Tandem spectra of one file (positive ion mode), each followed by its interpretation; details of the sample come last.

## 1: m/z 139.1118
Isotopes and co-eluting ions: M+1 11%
57.944	10
69.034	100	C4H5O+ loss of C5H10
73.976	8
90.955	9
139.112	95	precursor
Identity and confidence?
Composition C9H15O+; not identified further. RT 17.3 min. Collision energy 35.
Possible structures for C9H14O [M+H]+ (probability): 37% Isophorone, CC1=CC(=O)CC(C)(C)C1; 63% not listed

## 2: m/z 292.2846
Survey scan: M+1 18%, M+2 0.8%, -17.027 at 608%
57.070	49	C4H9+
59.050	100	C3H7O+
71.086	51	C5H11+
85.102	38	C6H13+
99.117	4	C7H15+ loss of C9H23NO3
117.092	15	C6H13O2+ loss of C10H25NO
135.102	9	C6H15O3+ loss of C10H23N
Best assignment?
Ion C16H38NO3+, likely [M+NH4]+ of C16H34O3; structure open. RT 17.3 min. Collision energy 35.

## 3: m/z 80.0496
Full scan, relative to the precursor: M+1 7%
53.039	7	C4H5+ loss of HCN
56.051	2
63.998	3
80.050	100	precursor
What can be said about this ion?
Composition C5H6N+; not identified further. RT 17.3 min. Collision energy 35.

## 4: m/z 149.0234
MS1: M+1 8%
65.039	100	C5H5+ loss of C3O3
79.929	28
91.888	31
149.024	79	precursor
Identity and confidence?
Composition C8H5O3+; not identified further. RT 17.3 min. Collision energy 35.

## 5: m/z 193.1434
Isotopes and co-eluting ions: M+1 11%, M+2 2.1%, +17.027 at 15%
57.034	7	C3H5O+ loss of C6H16O3
59.050	100	C3H7O+ loss of C6H14O3
63.935	4
91.044	4
What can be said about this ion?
Composition C9H21O4+; not identified further. RT 17.3 min. Collision energy 35.
Possible structures for C9H20O4 [M+H]+ (probability): 30% 2-[2-(2-hydroxypropoxy)propoxy]propan-1-ol, CC(O)COC(C)COC(C)CO; 3% CC(CO)OCCCOCCCO (in silico); 67% not listed

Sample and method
Sample origin: Vibrio cholerae
MS platform: Thermo Fusion Orbitrap
Method: hilic pos
Material: bacterial cells
Strain: N16961 background
This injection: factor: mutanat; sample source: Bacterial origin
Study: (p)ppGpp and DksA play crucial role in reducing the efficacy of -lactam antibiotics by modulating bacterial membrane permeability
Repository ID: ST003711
